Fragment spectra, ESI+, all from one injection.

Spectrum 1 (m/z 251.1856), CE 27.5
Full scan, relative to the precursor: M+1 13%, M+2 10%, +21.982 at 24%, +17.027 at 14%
[57.034:80] = C3H5O+ (loss of C9H22O4)
[57.071:26]
[59.050:999] = C3H7O+ (loss of C9H20O4)
[61.066:31]
[66.063:97]
[66.065:80]
[80.949:51]
[83.086:43] = C6H11+ (loss of C6H16O5)
[89.060:64] = C4H9O2+ (loss of C8H18O3)
[95.050:54] = C6H7O+ (loss of C6H20O4)
[97.008:62]
[98.985:275]
[101.097:328] = C6H13O+ (loss of C6H14O4)
[117.092:191] = C6H13O2+ (loss of C6H14O3)
[123.081:36]
[149.023:34]
[153.070:73]
[159.042:61]
[175.133:30]
[177.128:43]
[233.037:32]
[233.190:29]
-> C12H27O5+; most likely C12H26O5 as [M+H]+. No structure assigned. Class: Organooxygen compounds. Confidence 0.97. Eluted at 2.6 min.
Possible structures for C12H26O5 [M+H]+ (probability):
  0.31 Tetrapropylene glycol, CC(O)COC(C)COC(C)COC(C)CO
  0.06 1-[2-[2-(2-hydroxypropoxy)propoxy]propoxy]propan-2-ol, CC(O)COCC(C)OCC(C)OCC(C)O
  0.05 3-[3-[3-(3-hydroxypropoxy)propoxy]propoxy]propan-1-ol, OCCCOCCCOCCCOCCCO
  0.03 CC(O)COC(C)COCC(C)OCC(C)O
  0.55 not listed

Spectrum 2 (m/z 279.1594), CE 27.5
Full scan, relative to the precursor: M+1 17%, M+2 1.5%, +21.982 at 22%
[57.071:193] = C4H9+
[80.949:215]
[87.045:40]
[90.977:30]
[97.008:29]
[101.060:30]
[149.024:999] = C8H5O3+ (loss of C8H18O)
[167.034:64] = C8H7O4+ (loss of C8H16)
[191.071:166] = C11H11O3+ (loss of C5H12O)
[209.081:202] = C11H13O4+ (loss of C5H10)
-> C16H23O4+; most likely C16H22O4 as [M+H]+. No structure assigned. Class: Benzene and substituted derivatives. Confidence 0.95. Eluted at 2.7 min.
Possible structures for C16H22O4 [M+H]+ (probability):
  0.06 2-O-pentan-2-yl 1-O-propyl benzene-1,2-dicarboxylate, CCCOC(=O)c1ccccc1C(=O)OC(C)CCC
  0.04 Dibutyl phthalate, CCCCOC(=O)c1ccccc1C(=O)OCCCC
  0.03 Diisobutyl phthalate, CC(C)COC(=O)c1ccccc1C(=O)OCC(C)C
  0.87 not listed

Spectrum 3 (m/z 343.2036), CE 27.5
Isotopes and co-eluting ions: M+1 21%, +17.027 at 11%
[57.071:143] = C4H9+
[80.949:280]
[90.977:90]
[97.006:25]
[97.009:33]
[158.964:22]
[164.921:65]
[175.016:409] = C6H8O4P+ (loss of C12H24)
[203.047:398] = C8H12O4P+ (loss of C10H20)
[224.877:21]
[231.079:425] = C10H16O4P+ (loss of C8H16)
[235.073:60]
[240.232:86]
[244.093:23]
[258.965:20]
[259.110:714] = C12H20O4P+ (loss of C6H12)
[263.105:36]
[287.141:999] = C14H24O4P+ (loss of C4H8)
[291.136:87]
[319.167:109]
[343.205:41] = C18H32O4P+ (precursor)
-> C18H32O4P+; most likely C18H31O4P as [M+H]+. No structure assigned. Confidence 0.97. Eluted at 2.7 min.
Possible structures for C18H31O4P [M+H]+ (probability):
  0.33 (2,4-ditert-butylphenyl) diethyl phosphate, CCOP(=O)(OCC)Oc1ccc(C(C)(C)C)cc1C(C)(C)C
  0.13 2,6-ditert-butyl-4-diethoxyphosphorylphenol, CCOP(=O)(OCC)c1cc(C(C)(C)C)c(O)c(C(C)(C)C)c1
  0.54 not listed

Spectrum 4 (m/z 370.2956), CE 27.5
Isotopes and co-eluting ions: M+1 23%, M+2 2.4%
[57.071:265] = C4H9+
[61.958:56]
[65.024:68] = CH5O3+
[71.086:660] = C5H11+
[80.949:288]
[85.102:360] = C6H13+
[89.060:365]
[97.007:195]
[106.972:58]
[107.967:104]
[112.841:55]
[121.065:804] = C8H9O+
[127.148:68] = C9H19+
[133.086:335]
[139.076:187] = C8H11O2+
[164.921:306]
[165.091:999] = C10H13O2+
[187.932:58]
[227.128:838] = C12H19O4+ (loss of C9H21N)
[247.205:63]
[283.863:66]
[307.283:80]
[327.079:180]
[328.082:575]
-> C21H40NO4+; most likely C21H36O4 as [M+NH4]+. No structure assigned. Confidence 0.96. Eluted at 2.7 min.
Possible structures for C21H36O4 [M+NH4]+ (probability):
  0.30 CCCCCCC(C)(C)c1ccc(OCCOCCOCCO)cc1
  0.70 not listed

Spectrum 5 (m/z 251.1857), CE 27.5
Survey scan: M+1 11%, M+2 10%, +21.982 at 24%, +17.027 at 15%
[57.034:75] = C3H5O+ (loss of C9H22O4)
[57.071:27]
[59.050:999] = C3H7O+ (loss of C9H20O4)
[61.066:24]
[75.045:34]
[77.060:21]
[80.948:40]
[83.086:70] = C6H11+ (loss of C6H16O5)
[87.081:21]
[89.060:48] = C4H9O2+ (loss of C8H18O3)
[95.050:50] = C6H7O+ (loss of C6H20O4)
[97.005:37]
[97.009:59]
[97.065:24]
[98.985:230]
[101.097:319] = C6H13O+ (loss of C6H14O4)
[117.091:204] = C6H13O2+ (loss of C6H14O3)
[119.107:28]
[123.081:22]
[137.096:35]
[149.023:36]
[153.070:58]
[159.042:84]
[177.128:35]
[195.115:21]
[233.037:71]
[233.190:29]
-> C12H27O5+; most likely C12H26O5 as [M+H]+. No structure assigned. Class: Organooxygen compounds. Confidence 0.97. Eluted at 2.8 min.
Possible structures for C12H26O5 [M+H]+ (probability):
  0.31 Tetrapropylene glycol, CC(O)COC(C)COC(C)COC(C)CO
  0.06 1-[2-[2-(2-hydroxypropoxy)propoxy]propoxy]propan-2-ol, CC(O)COCC(C)OCC(C)OCC(C)O
  0.05 3-[3-[3-(3-hydroxypropoxy)propoxy]propoxy]propan-1-ol, OCCCOCCCOCCCOCCCO
  0.03 CC(O)COC(C)COCC(C)OCC(C)O
  0.55 not listed

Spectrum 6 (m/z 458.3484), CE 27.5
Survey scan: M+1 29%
[60.018:235]
[71.086:509] = C5H11+
[80.949:601]
[84.100:238]
[85.102:279] = C6H13+
[89.060:977]
[90.977:265]
[97.008:581]
[99.863:233]
[121.065:635] = C8H9O+
[133.086:855]
[164.921:401]
[165.092:716] = C10H13O2+
[194.156:225] = C12H20NO+
[206.834:233]
[222.881:314]
[275.298:267]
[315.181:999] = C16H27O6+ (loss of C9H21N)
[342.331:262]
[386.108:250]
[419.873:254]
-> Composition C25H48NO6+; not identified further. Confidence 0.96. Eluted at 2.8 min.

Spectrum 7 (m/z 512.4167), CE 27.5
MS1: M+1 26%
[57.071:162] = C4H9+
[65.998:702]
[71.086:167] = C5H11+
[73.066:72] = C4H9O+
[85.102:142] = C6H13+
[87.045:48] = C4H7O2+
[87.081:54] = C5H11O+
[89.060:820] = C4H9O2+
[89.884:49]
[97.009:145]
[104.005:66]
[107.071:69] = C4H11O3+
[133.086:999] = C6H13O3+
[149.118:158] = C7H17O3+
[162.828:52]
[177.113:194] = C8H17O4+
[327.202:79] = C14H31O8+ (loss of C12H27N)
[420.981:56]
-> Composition C26H58NO8+; not identified further. Class: Organooxygen compounds. Confidence 0.97. Eluted at 2.8 min.

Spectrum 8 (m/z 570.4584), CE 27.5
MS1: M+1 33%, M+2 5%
[80.949:122]
[87.045:127] = C4H7O2+
[89.060:949] = C4H9O2+
[90.977:120]
[97.006:236]
[97.009:89]
[133.086:999] = C6H13O3+
[135.103:85] = C6H15O3+
[149.118:181] = C7H17O3+
[177.112:249] = C8H17O4+
[263.779:87]
[331.825:77]
[371.229:110] = C16H35O9+ (loss of C13H29N)
[415.903:96]
[531.757:87]
-> C29H64NO9+; most likely C29H60O9 as [M+NH4]+. No structure assigned. Class: Organooxygen compounds. Confidence 0.91. Eluted at 2.8 min.
Possible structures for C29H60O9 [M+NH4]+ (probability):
  0.26 CCCCCCCCCCCC(C)OCCOCCOCCOCCOCCOCCOCCOCCO
  0.14 CCCCCCCCCCCCCOCCOCCOCCOCCOCCOCCOCCOCCO
  0.04 CCCCCCCCCCC(CC)OCCOCCOCCOCCOCCOCCOCCOCCO (in silico)
  0.03 CCCCCCC(CCCCCC)OCCOCCOCCOCCOCCOCCOCCOCCO (in silico)
  0.53 not listed

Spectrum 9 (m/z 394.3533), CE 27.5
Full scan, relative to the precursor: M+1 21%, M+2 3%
[56.986:78]
[57.071:88] = C4H9+
[65.896:553]
[65.898:362]
[69.071:75] = C5H9+
[80.949:513]
[82.946:189]
[85.102:88] = C6H13+
[87.045:69] = C4H7O2+
[89.060:917]
[90.978:87]
[97.006:206]
[98.883:79]
[107.071:170] = C4H11O3+
[133.086:710]
[145.063:76]
[149.118:117] = C7H17O3+
[151.097:152] = C6H15O4+
[164.921:100]
[167.128:105]
[177.113:109]
[195.123:999] = C8H19O5+ (loss of C13H29N)
[200.984:81]
[202.909:79]
[246.796:76]
[270.826:72]
[303.933:72]
[346.829:68]
-> C21H48NO5+; most likely C21H44O5 as [M+NH4]+. No structure assigned. Class: Organooxygen compounds. Confidence 0.93. Eluted at 2.8 min.
Possible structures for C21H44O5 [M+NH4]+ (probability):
  0.26 2-[2-[2-(2-tridecoxyethoxy)ethoxy]ethoxy]ethanol, CCCCCCCCCCCCCOCCOCCOCCOCCO
  0.04 CCCCCCCCCCCC(C)OCCOCCOCCOCCO (in silico)
  0.70 not listed

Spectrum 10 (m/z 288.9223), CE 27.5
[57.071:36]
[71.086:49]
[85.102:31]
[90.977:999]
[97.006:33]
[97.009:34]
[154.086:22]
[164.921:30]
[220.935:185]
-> Not annotated. Eluted at 2.8 min.

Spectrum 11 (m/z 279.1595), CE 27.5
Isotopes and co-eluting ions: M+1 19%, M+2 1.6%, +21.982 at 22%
[57.071:206] = C4H9+
[80.949:202]
[87.045:27]
[90.977:27]
[101.060:34]
[149.024:999] = C8H5O3+ (loss of C8H18O)
[164.921:28]
[167.034:65] = C8H7O4+ (loss of C8H16)
[191.071:130] = C11H11O3+ (loss of C5H12O)
[209.081:217] = C11H13O4+ (loss of C5H10)
-> C16H23O4+; most likely C16H22O4 as [M+H]+. No structure assigned. Class: Benzene and substituted derivatives. Confidence 0.95. Eluted at 2.9 min.
Possible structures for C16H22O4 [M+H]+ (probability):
  0.06 2-O-pentan-2-yl 1-O-propyl benzene-1,2-dicarboxylate, CCCOC(=O)c1ccccc1C(=O)OC(C)CCC
  0.04 Dibutyl phthalate, CCCCOC(=O)c1ccccc1C(=O)OCCCC
  0.03 Diisobutyl phthalate, CC(C)COC(=O)c1ccccc1C(=O)OCC(C)C
  0.87 not listed

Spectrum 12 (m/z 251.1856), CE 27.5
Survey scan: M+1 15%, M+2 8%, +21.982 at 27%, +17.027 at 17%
[53.040:35]
[57.034:56] = C3H5O+ (loss of C9H22O4)
[57.071:25]
[59.050:999] = C3H7O+ (loss of C9H20O4)
[61.066:32]
[75.045:29]
[80.949:41]
[83.086:59] = C6H11+ (loss of C6H16O5)
[89.060:56] = C4H9O2+ (loss of C8H18O3)
[95.050:66] = C6H7O+ (loss of C6H20O4)
[95.086:25]
[97.009:63]
[98.985:205]
[101.097:294] = C6H13O+ (loss of C6H14O4)
[102.100:27]
[117.092:276] = C6H13O2+ (loss of C6H14O3)
[119.107:42] = C6H15O2+ (loss of C6H12O3)
[123.081:30]
[149.024:27]
[153.070:91]
[159.042:65]
[191.143:23]
[195.066:20]
[233.037:82]
[233.154:25]
[233.191:30]
-> C12H27O5+; most likely C12H26O5 as [M+H]+. No structure assigned. Class: Organooxygen compounds. Confidence 0.97. Eluted at 2.9 min.
Possible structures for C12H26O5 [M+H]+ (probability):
  0.31 Tetrapropylene glycol, CC(O)COC(C)COC(C)COC(C)CO
  0.06 1-[2-[2-(2-hydroxypropoxy)propoxy]propoxy]propan-2-ol, CC(O)COCC(C)OCC(C)OCC(C)O
  0.05 3-[3-[3-(3-hydroxypropoxy)propoxy]propoxy]propan-1-ol, OCCCOCCCOCCCOCCCO
  0.03 CC(O)COC(C)COCC(C)OCC(C)O
  0.55 not listed

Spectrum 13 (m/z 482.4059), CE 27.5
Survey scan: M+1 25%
[66.052:568]
[80.949:121]
[82.946:69]
[85.102:59] = C6H13+
[87.045:56] = C4H7O2+
[89.060:818]
[90.977:124]
[97.006:144]
[97.009:98]
[107.071:56] = C4H11O3+
[133.086:999]
[149.117:95] = C7H17O3+
[164.921:51]
[177.113:268]
[182.083:44]
[220.935:136]
[223.064:56]
[278.893:54]
[283.176:311] = C12H27O7+ (loss of C13H29N)
[288.923:113]
[301.059:75]
[305.070:53]
[306.852:144]
[389.136:51]
[467.864:56]
[470.336:49]
-> C25H56NO7+; most likely C25H52O7 as [M+NH4]+. No structure assigned. Confidence 0.92. Eluted at 3.0 min.
Possible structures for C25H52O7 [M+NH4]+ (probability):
  0.15 CCCCCCCCCCCCCOCCOCCOCCOCCOCCOCCO
  0.05 CCCCCCCCCCCC(C)OCCOCCOCCOCCOCCOCCO (in silico)
  0.80 not listed

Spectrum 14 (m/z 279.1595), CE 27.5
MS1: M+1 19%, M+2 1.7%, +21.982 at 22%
[57.071:218] = C4H9+
[80.949:205]
[87.045:33]
[90.977:22]
[101.060:29]
[149.024:999] = C8H5O3+ (loss of C8H18O)
[164.921:31]
[167.034:53] = C8H7O4+ (loss of C8H16)
[191.071:133] = C11H11O3+ (loss of C5H12O)
[209.081:220] = C11H13O4+ (loss of C5H10)
-> C16H23O4+; most likely C16H22O4 as [M+H]+. No structure assigned. Class: Benzene and substituted derivatives. Confidence 0.95. Eluted at 3.0 min.
Possible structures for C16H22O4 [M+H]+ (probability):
  0.06 2-O-pentan-2-yl 1-O-propyl benzene-1,2-dicarboxylate, CCCOC(=O)c1ccccc1C(=O)OC(C)CCC
  0.04 Dibutyl phthalate, CCCCOC(=O)c1ccccc1C(=O)OCCCC
  0.03 Diisobutyl phthalate, CC(C)COC(=O)c1ccccc1C(=O)OCC(C)C
  0.87 not listed

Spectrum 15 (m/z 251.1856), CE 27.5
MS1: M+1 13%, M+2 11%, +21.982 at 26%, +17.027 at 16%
[53.039:33]
[57.034:73] = C3H5O+ (loss of C9H22O4)
[57.071:50] = C4H9+ (loss of C8H18O5)
[59.050:999] = C3H7O+ (loss of C9H20O4)
[61.066:28]
[75.045:35]
[77.060:33]
[80.949:40]
[83.086:60] = C6H11+ (loss of C6H16O5)
[89.060:78] = C4H9O2+ (loss of C8H18O3)
[95.050:54] = C6H7O+ (loss of C6H20O4)
[95.086:23]
[97.007:81]
[98.985:254]
[101.097:320] = C6H13O+ (loss of C6H14O4)
[117.091:213] = C6H13O2+ (loss of C6H14O3)
[119.107:37]
[123.081:30]
[133.087:23]
[137.096:24]
[153.070:135]
[159.042:96]
[174.993:30]
[177.128:35]
[191.143:27]
[195.066:24]
[195.115:25]
[233.037:60]
-> C12H27O5+; most likely C12H26O5 as [M+H]+. No structure assigned. Class: Organooxygen compounds. Confidence 0.98. Eluted at 3.1 min.
Possible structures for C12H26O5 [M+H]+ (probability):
  0.31 Tetrapropylene glycol, CC(O)COC(C)COC(C)COC(C)CO
  0.06 1-[2-[2-(2-hydroxypropoxy)propoxy]propoxy]propan-2-ol, CC(O)COCC(C)OCC(C)OCC(C)O
  0.05 3-[3-[3-(3-hydroxypropoxy)propoxy]propoxy]propan-1-ol, OCCCOCCCOCCCOCCCO
  0.03 CC(O)COC(C)COCC(C)OCC(C)O
  0.55 not listed

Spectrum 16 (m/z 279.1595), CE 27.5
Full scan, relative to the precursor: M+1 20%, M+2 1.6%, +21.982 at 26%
[57.071:200] = C4H9+
[80.949:183]
[87.045:28]
[90.977:21]
[101.060:38]
[149.024:999] = C8H5O3+ (loss of C8H18O)
[167.034:55] = C8H7O4+ (loss of C8H16)
[191.071:130] = C11H11O3+ (loss of C5H12O)
[209.081:218] = C11H13O4+ (loss of C5H10)
-> C16H23O4+; most likely C16H22O4 as [M+H]+. No structure assigned. Class: Benzene and substituted derivatives. Confidence 0.95. Eluted at 3.2 min.
Possible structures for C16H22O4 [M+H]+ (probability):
  0.06 2-O-pentan-2-yl 1-O-propyl benzene-1,2-dicarboxylate, CCCOC(=O)c1ccccc1C(=O)OC(C)CCC
  0.04 Dibutyl phthalate, CCCCOC(=O)c1ccccc1C(=O)OCCCC
  0.03 Diisobutyl phthalate, CC(C)COC(=O)c1ccccc1C(=O)OCC(C)C
  0.87 not listed

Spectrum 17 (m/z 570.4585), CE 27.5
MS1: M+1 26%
[57.071:119] = C4H9+
[58.068:73]
[71.086:99] = C5H11+
[89.060:829] = C4H9O2+
[97.008:260]
[122.113:80]
[133.086:999] = C6H13O3+
[142.095:76]
[149.118:176] = C7H17O3+
[164.921:133]
[177.113:189] = C8H17O4+
[250.993:76]
-> C29H64NO9+; most likely C29H60O9 as [M+NH4]+. No structure assigned. Class: Organooxygen compounds. Confidence 0.90. Eluted at 3.3 min.
Possible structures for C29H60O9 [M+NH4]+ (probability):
  0.18 CCCCCCCCCCCCCOCCOCCOCCOCCOCCOCCOCCOCCO
  0.10 CCCCCCCCCCCC(C)OCCOCCOCCOCCOCCOCCOCCOCCO
  0.05 CCCCCCCCCCOCCOCCOCCOCCOCCOCCOCCOCCOC(C)C
  0.03 CC(C)CCCCCCCCCCOCCOCCOCCOCCOCCOCCOCCOCCO
  0.64 not listed

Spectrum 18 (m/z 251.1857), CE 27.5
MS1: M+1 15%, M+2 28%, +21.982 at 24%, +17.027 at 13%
[57.034:64] = C3H5O+ (loss of C9H22O4)
[57.071:33]
[59.050:999] = C3H7O+ (loss of C9H20O4)
[61.066:33]
[75.045:28]
[80.949:33]
[83.086:49] = C6H11+ (loss of C6H16O5)
[89.060:55] = C4H9O2+ (loss of C8H18O3)
[95.050:32]
[97.007:42]
[97.065:23]
[98.985:264]
[101.097:333] = C6H13O+ (loss of C6H14O4)
[117.092:240] = C6H13O2+ (loss of C6H14O3)
[119.107:25]
[123.081:25]
[149.023:53]
[153.070:70]
[159.042:76]
[175.133:25]
[177.149:22]
[195.066:24]
[195.115:21]
[233.037:42]
[233.154:25]
[233.190:30]
-> C12H27O5+; most likely C12H26O5 as [M+H]+. No structure assigned. Class: Organooxygen compounds. Confidence 0.98. Eluted at 3.3 min.
Possible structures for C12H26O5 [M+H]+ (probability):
  0.31 Tetrapropylene glycol, CC(O)COC(C)COC(C)COC(C)CO
  0.06 1-[2-[2-(2-hydroxypropoxy)propoxy]propoxy]propan-2-ol, CC(O)COCC(C)OCC(C)OCC(C)O
  0.05 3-[3-[3-(3-hydroxypropoxy)propoxy]propoxy]propan-1-ol, OCCCOCCCOCCCOCCCO
  0.03 CC(O)COC(C)COCC(C)OCC(C)O
  0.55 not listed

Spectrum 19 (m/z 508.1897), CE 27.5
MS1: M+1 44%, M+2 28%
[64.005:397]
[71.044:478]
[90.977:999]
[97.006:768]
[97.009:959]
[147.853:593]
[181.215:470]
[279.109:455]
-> Unassigned. Eluted at 3.3 min.

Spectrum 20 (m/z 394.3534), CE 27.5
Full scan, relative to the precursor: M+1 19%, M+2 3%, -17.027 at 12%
[57.022:44]
[57.071:89] = C4H9+
[69.071:67] = C5H9+
[71.086:113] = C5H11+
[80.949:316]
[85.102:68] = C6H13+
[89.060:999]
[90.977:47]
[97.008:225]
[104.965:47]
[107.071:167] = C4H11O3+
[133.086:603]
[149.117:105] = C7H17O3+
[151.097:147] = C6H15O4+
[164.921:70]
[177.113:115]
[189.134:51]
[195.123:959] = C8H19O5+ (loss of C13H29N)
[251.048:52]
[310.800:57]
[333.998:51]
[355.105:48]
[377.264:95]
-> C21H48NO5+; most likely C21H44O5 as [M+NH4]+. No structure assigned. Class: Organooxygen compounds. Confidence 0.93. Eluted at 3.4 min.
Possible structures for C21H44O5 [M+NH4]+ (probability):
  0.30 2-[2-[2-(2-tridecoxyethoxy)ethoxy]ethoxy]ethanol, CCCCCCCCCCCCCOCCOCCOCCOCCO
  0.05 2-[2-[2-[2-(11-methyldodecoxy)ethoxy]ethoxy]ethoxy]ethanol, CC(C)CCCCCCCCCCOCCOCCOCCOCCO
  0.65 not listed

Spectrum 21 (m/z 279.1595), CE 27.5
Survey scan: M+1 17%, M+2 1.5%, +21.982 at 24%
[57.071:196] = C4H9+
[80.949:155]
[87.045:24]
[90.977:20]
[101.060:25]
[149.024:999] = C8H5O3+ (loss of C8H18O)
[164.921:20]
[167.034:47] = C8H7O4+ (loss of C8H16)
[191.071:146] = C11H11O3+ (loss of C5H12O)
[209.081:193] = C11H13O4+ (loss of C5H10)
-> C16H23O4+; most likely C16H22O4 as [M+H]+. No structure assigned. Class: Benzene and substituted derivatives. Confidence 0.96. Eluted at 3.4 min.
Possible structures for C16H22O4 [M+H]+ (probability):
  0.06 2-O-pentan-2-yl 1-O-propyl benzene-1,2-dicarboxylate, CCCOC(=O)c1ccccc1C(=O)OC(C)CCC
  0.04 Dibutyl phthalate, CCCCOC(=O)c1ccccc1C(=O)OCCCC
  0.03 Diisobutyl phthalate, CC(C)COC(=O)c1ccccc1C(=O)OCC(C)C
  0.87 not listed

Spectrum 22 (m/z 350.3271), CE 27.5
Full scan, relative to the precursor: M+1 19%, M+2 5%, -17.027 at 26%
[57.071:172] = C4H9+
[69.071:43] = C5H9+
[71.086:221] = C5H11+
[80.949:117]
[85.102:120] = C6H13+
[89.060:783]
[90.977:137]
[91.062:51]
[94.888:47]
[95.029:42]
[97.007:173]
[103.912:48]
[107.071:150] = C4H11O3+
[133.087:113]
[140.181:60]
[149.118:102] = C7H17O3+
[151.097:999] = C6H15O4+ (loss of C13H29N)
[154.994:53]
[164.921:346]
[222.880:89]
[224.877:62]
[280.107:57]
[324.930:51]
-> C19H44NO4+; most likely C19H40O4 as [M+NH4]+. No structure assigned. Class: Organooxygen compounds. Confidence 0.93. Eluted at 3.4 min.
Possible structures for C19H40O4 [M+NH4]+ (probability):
  0.49 2-[2-(2-tridecoxyethoxy)ethoxy]ethanol, CCCCCCCCCCCCCOCCOCCOCCO
  0.05 2-[2-(2-tridecan-2-yloxyethoxy)ethoxy]ethanol, CCCCCCCCCCCC(C)OCCOCCOCCO
  0.46 not listed

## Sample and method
Organism: Homo sapiens
Mass spectrometer: Thermo Q Exactive Orbitrap
Time: day 12
Extract: hexane phase
Strain: TERT-hWA
Method: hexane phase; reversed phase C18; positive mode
Treatment: adipogenic differentiation cocktail
Material: Adipocyte spheroids
Title: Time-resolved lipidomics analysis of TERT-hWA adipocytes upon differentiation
